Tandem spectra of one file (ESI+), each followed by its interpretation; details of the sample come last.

{"title": 1, "precursor": 310.1131, "precursorCharge": "1+", "msms": [[60.045, 230, "C2H6NO+"], [68.050, 130, "C4H6N+"], [70.065, 598], [84.044, 246, "C4H6NO+"], [84.081, 120], [98.060, 163], [103.039, 103, "C4H7O3+"], [112.039, 172, "C5H6NO2+"], [120.081, 103], [121.028, 857, "C7H5O2+"], [122.060, 113, "C7H8NO+"], [123.044, 142, "C7H7O2+"], [126.055, 164, "C6H8NO2+"], [130.050, 194, "C5H8NO3+"], [136.040, 121, "C7H6NO2+"], [151.039, 214, "C8H7O3+"], [154.050, 130, "C7H8NO3+"], [167.034, 362, "C8H7O4+"], [172.060, 121, "C7H10NO4+"], [179.034, 164, "C9H7O4+"], [196.061, 151, "C9H10NO4+"], [197.045, 300, "C9H9O5+"], [213.123, 255], [214.071, 108, "C9H12NO5+ (C2H8O4 lost)"], [232.082, 189, "C9H14NO6+ (C2H6O3 lost)"], [256.082, 102, "C11H14NO6+ (3 H2O lost)"], [274.092, 999, "C11H16NO7+ (2 H2O lost)"], [292.102, 231, "C11H18NO8+ (H2O lost)"]]}
Result: [M+H]+ of N-acetylneuraminate (C11H19NO9); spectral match. CC(=O)NC1C(O)CC(O)(C(=O)O)OC1C(O)C(O)CO The spectrum does not separate it from Aceneuramic acid (CC(=O)NC(C(O)CC(=O)C(=O)O)C(O)C(O)C(O)CO). Eluted at 54 s.

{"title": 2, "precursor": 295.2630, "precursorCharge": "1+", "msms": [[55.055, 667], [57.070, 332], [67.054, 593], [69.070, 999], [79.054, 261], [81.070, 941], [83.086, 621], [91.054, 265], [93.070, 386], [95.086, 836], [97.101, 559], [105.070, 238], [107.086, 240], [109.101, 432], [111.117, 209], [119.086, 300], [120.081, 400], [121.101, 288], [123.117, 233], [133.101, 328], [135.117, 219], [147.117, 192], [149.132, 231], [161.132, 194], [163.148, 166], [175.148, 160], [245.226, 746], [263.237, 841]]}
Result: No annotation. Eluted at 54 s.

{"title": 3, "precursor": 132.1019, "precursorCharge": "1+", "msms": [[69.070, 59, "C5H9+ (CH5NO2 lost)"], [86.060, 18], [86.096, 999, "C5H12N+ (CH2O2 lost)"], [87.055, 11], [90.055, 308, "C3H8NO2+ (C3H6 lost)"], [90.903, 53], [122.019, 17], [132.102, 17, "precursor"]]}
Result: Ion C6H14NO2+, likely [M+H]+ of C6H13NO2; structure open. Eluted at 56 s.
Possible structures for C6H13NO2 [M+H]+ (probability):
- Leucine, CC(C)CC(N)C(=O)O: 0.28
- Isoleucine, CCC(C)C(N)C(=O)O: 0.06
- not listed: 0.66

{"title": 4, "precursor": 199.1078, "precursorCharge": "1+", "msms": [[55.055, 517, "C4H7+"], [57.070, 232, "C4H9+"], [67.054, 297, "C5H7+"], [69.070, 667, "C5H9+"], [70.065, 468, "C4H8N+"], [72.081, 245, "C4H10N+"], [74.096, 671, "C4H12N+"], [79.054, 236, "C6H7+"], [80.945, 192], [81.070, 330, "C6H9+"], [83.086, 399, "C6H11+"], [93.070, 429, "C7H9+"], [95.086, 235, "C7H11+"], [97.065, 207, "C6H9O+"], [100.076, 999, "C5H10NO+ (C4H5NO2 lost)"], [107.085, 320, "C8H11+ (CH4N2O3 lost)"], [116.966, 633], [121.101, 234], [135.117, 207], [140.047, 265, "C7H8O3+•"], [142.982, 454], [144.998, 198], [153.102, 307, "C8H13N2O+ (CH2O2 lost)"], [154.981, 189], [170.977, 483], [181.098, 291, "C9H13N2O2+ (H2O lost)"], [188.925, 185], [199.108, 523, "precursor"]]}
Result: Tentative composition C9H15N2O3+. Eluted at 60 s.
Possible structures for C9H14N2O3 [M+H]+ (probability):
- Metharbital, CCC1(CC)C(=O)NC(=O)N(C)C1=O: 0.10
- not listed: 0.90

{"title": 5, "precursor": 209.0919, "precursorCharge": "1+", "msms": [[67.054, 260, "C5H7+"], [69.070, 209, "C5H9+"], [70.065, 999, "C4H8N+"], [79.054, 235, "C6H7+"], [81.070, 303, "C6H9+"], [84.044, 695, "C4H6NO+"], [84.081, 186, "C5H10N+"], [91.054, 192, "C7H7+"], [93.070, 241, "C7H9+"], [94.065, 493, "C6H8N+"], [95.085, 288, "C7H11+"], [107.086, 237, "C8H11+"], [117.033, 215, "C8H5O+ (C2H8N2O2 lost)"], [118.065, 221, "C8H8N+ (C2H5NO3 lost)"], [120.044, 170, "C7H6NO+ (C3H7NO2 lost)"], [121.101, 188, "C9H13+ (CN2O3 lost)"], [123.023, 338], [133.008, 177], [135.023, 615], [136.076, 253, "C8H10NO+ (C2H3NO2 lost)"], [145.008, 253], [145.028, 275, "C9H5O2+ (CH8N2O lost)"], [146.060, 417, "C9H8NO+ (CH5NO2 lost)"], [163.018, 416], [177.055, 525], [181.097, 727, "C9H13N2O2+ (CO lost)"], [192.066, 303, "C10H10NO3+ (NH3 lost)"], [209.093, 465, "precursor"]]}
Result: Tentative composition C10H13N2O3+. Eluted at 62 s.
Possible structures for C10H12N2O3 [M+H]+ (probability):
- Kynurenine, Nc1ccccc1C(=O)CC(N)C(=O)O: 0.35
- not listed: 0.65

{"title": 6, "precursor": 150.0582, "precursorCharge": "1+", "msms": [[56.050, 999, "C3H6N+ (C2H6O2S lost)"], [56.965, 20], [61.011, 512, "C2H5S+ (C3H7NO2 lost)"], [74.024, 65, "C2H4NO2+ (C3H8S lost)"], [74.060, 70, "C3H8NO+ (C2H4OS lost)"], [78.997, 16], [80.993, 28], [84.044, 32, "C4H6NO+ (CH6OS lost)"], [85.028, 23, "C4H5O2+ (CH7NS lost)"], [86.060, 15], [87.026, 113, "C4H7S+ (CH5NO2 lost)"], [90.903, 374], [94.065, 21], [97.008, 14], [99.003, 92], [102.055, 248, "C4H8NO2+ (CH4S lost)"], [104.009, 27], [104.053, 742, "C4H10NS+ (CH2O2 lost)"], [105.070, 127], [105.963, 23], [108.914, 38], [122.019, 244], [122.060, 49], [131.930, 190], [132.004, 114], [132.044, 13], [133.032, 570, "C5H9O2S+ (NH3 lost)"], [150.055, 216]]}
Result: C5H11NO2S, [M+H]+: Methionine or an isomer (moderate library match). C(N)(CCSC)C(=O)O. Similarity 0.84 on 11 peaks. Eluted at 66 s.

{"title": 7, "precursor": 436.3415, "precursorCharge": "1+", "msms": [[50.018, 19], [57.070, 112, "C4H9+"], [70.065, 32], [71.086, 138, "C5H11+"], [120.081, 19], [149.023, 999, "C8H5O3+"], [158.028, 16], [167.034, 138, "C8H7O4+"], [233.149, 28], [270.028, 27], [306.081, 19], [362.677, 19]]}
Result: Ion C26H46NO4+, likely [M+NH4]+ of C26H42O4; structure open. Eluted at 68 s.

{"title": 8, "precursor": 255.2318, "precursorCharge": "1+", "msms": [[55.055, 638, "C4H7+"], [57.070, 858, "C4H9+"], [67.054, 360, "C5H7+"], [69.070, 999, "C5H9+"], [70.065, 284], [71.086, 345, "C5H11+"], [73.029, 199], [79.054, 305, "C6H7+"], [81.070, 633, "C6H9+"], [83.085, 667, "C6H11+"], [84.081, 180], [85.101, 168, "C6H13+"], [93.070, 489, "C7H9+"], [95.085, 553, "C7H11+"], [97.065, 238, "C6H9O+"], [97.101, 402, "C7H13+"], [107.086, 389, "C8H11+"], [109.101, 299, "C8H13+"], [110.071, 200], [121.101, 356, "C9H13+"], [125.096, 154, "C8H13O+"], [130.159, 282], [135.117, 339, "C10H15+"], [149.132, 266], [163.148, 215], [219.210, 470, "C16H27+ (2 H2O lost)"], [237.221, 288, "C16H29O+ (H2O lost)"], [255.234, 263, "precursor"]]}
Result: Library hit: 16-hydroxypalmitic acid; C16H32O3; [M+H-H2O]+; C(CCCCCCO)CCCCCCCCC(=O)O. Chain isomers are possible. Eluted at 69 s.

{"title": 9, "precursor": 220.1178, "precursorCharge": "1+", "msms": [[57.070, 58, "C4H9+"], [59.049, 55, "C3H7O+"], [60.045, 25], [67.054, 64, "C5H7+"], [69.070, 47, "C5H9+"], [70.029, 70, "C3H4NO+"], [70.065, 19], [72.044, 113, "C3H6NO+"], [72.081, 21], [73.028, 41, "C3H5O2+"], [85.065, 86, "C5H9O+"], [86.096, 34, "C5H12N+"], [90.055, 999, "C3H8NO2+"], [95.049, 59, "C6H7O+"], [98.024, 112, "C4H4NO2+"], [103.075, 65, "C5H11O2+ (*C(O)C(C)(C)CO)"], [113.059, 32, "C6H9O2+"], [116.034, 136, "C4H6NO3+ (*C(=O)NCCC(=O)O)"], [124.076, 172, "C7H10NO+ (C2H8O4 lost)"], [142.086, 64, "C7H12NO2+ (C2H6O3 lost)"], [149.012, 21], [160.097, 18, "C7H14NO3+ (*CNC(=O)C(O)C(C)(C)CO)"], [174.112, 23, "C8H16NO3+ (CH2O2 lost)"], [178.921, 19], [184.097, 212, "C9H14NO3+ (2 H2O lost)"], [196.931, 92], [202.107, 333, "C9H16NO4+ (H2O lost)"], [220.118, 519, "precursor"]]}
Result: Level 2: pantothenic acid | C9H17NO5 | [M+H]+ | CC(C)(CO)C(O)C(=O)NCCC(=O)O. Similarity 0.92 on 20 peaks. Eluted at 72 s.

{"title": 10, "precursor": 352.1235, "precursorCharge": "1+", "msms": [[60.045, 230, "C2H6NO+"], [68.050, 89, "C4H6N+"], [81.033, 82, "C5H5O+"], [84.044, 170, "C4H6NO+"], [85.028, 77, "C4H5O2+"], [95.049, 103, "C6H7O+"], [96.044, 77, "C5H6NO+"], [103.039, 69, "C4H7O3+"], [110.060, 95, "C6H8NO+"], [112.039, 124, "C5H6NO2+"], [121.028, 553, "C7H5O2+"], [123.044, 94, "C7H7O2+"], [126.055, 71, "C6H8NO2+"], [130.050, 71, "C5H8NO3+"], [136.039, 73, "C7H6NO2+"], [138.055, 97, "C7H8NO2+"], [150.054, 113, "C8H8NO2+"], [151.039, 172, "C8H7O3+"], [167.034, 242, "C8H7O4+"], [178.050, 81, "C9H8NO3+"], [179.034, 218, "C9H7O4+"], [196.060, 135], [197.045, 197], [214.071, 131, "C9H12NO5+"], [232.082, 108, "C9H14NO6+"], [256.082, 76, "C11H14NO6+ (C2H8O4 lost)"], [274.092, 999, "C11H16NO7+ (C2H6O3 lost)"], [334.113, 181, "C13H20NO9+ (H2O lost)"]]}
Result: Level 3: related to the [M+H]+ ion of Aceneuramic acid, CC(=O)NC(C(O)CC(=O)C(=O)O)C(O)C(O)C(O)CO, with +C2H2O (+42.0106 Da). 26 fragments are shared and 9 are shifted. So [M+H]+ of C13H21NO10. Suggests an acetyl group added. Treat the relationship as a lead only. Eluted at 74 s.

{"title": 11, "precursor": 263.2368, "precursorCharge": "1+", "msms": [[55.055, 143, "C4H7+"], [57.070, 128, "C4H9+"], [67.054, 568, "C5H7+"], [69.070, 161, "C5H9+"], [70.065, 98], [71.086, 78, "C5H11+"], [79.054, 216, "C6H7+"], [81.070, 714, "C6H9+"], [83.086, 110, "C6H11+"], [91.054, 217, "C7H7+"], [93.070, 293, "C7H9+"], [95.085, 641, "C7H11+"], [105.070, 170, "C8H9+"], [107.085, 167, "C8H11+"], [109.101, 337, "C8H13+"], [119.085, 206, "C9H11+"], [121.101, 196, "C9H13+"], [123.117, 144, "C9H15+"], [133.101, 240, "C10H13+"], [135.117, 110, "C10H15+"], [147.117, 138, "C11H15+"], [149.132, 93, "C11H17+"], [161.132, 104, "C12H17+"], [163.148, 80, "C12H19+"], [165.164, 66, "C12H21+ (C6H10O lost)"], [175.148, 94, "C13H19+ (C5H12O lost)"], [245.226, 545, "C18H29+ (H2O lost)"], [263.237, 999, "precursor"]]}
Result: Precursor ion composition C18H31O+; no structure assigned. Eluted at 74 s.

{"title": 12, "precursor": 86.0963, "precursorCharge": "1+", "msms": [[53.003, 20], [56.050, 11, "C3H6N+ (C2H6 lost)"], [56.965, 45], [57.058, 23], [58.065, 40, "C3H8N+ (C2H4 lost)"], [68.050, 21], [69.034, 96], [69.070, 169, "C5H9+ (NH3 lost)"], [71.073, 15], [84.015, 11], [86.096, 999, "precursor"]]}
Result: Ion formula C5H12N+; adduct and structure open. Possibly formed in the source. Eluted at 75 s.

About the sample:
Source: Mus musculus
Mass spectrometer: Q Exactive
Preparation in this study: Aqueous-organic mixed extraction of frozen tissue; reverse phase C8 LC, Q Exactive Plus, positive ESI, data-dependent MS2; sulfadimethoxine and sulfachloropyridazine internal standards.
Treatment: Trypanosoma cruzi infection
Health: Chagas disease
Time: 12 days post infection
Method: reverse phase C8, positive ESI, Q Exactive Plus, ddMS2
Setting: 2.5 cm from anus
Material: large intestine tissue
Project: Mice GIMap Large-Intestine Positive
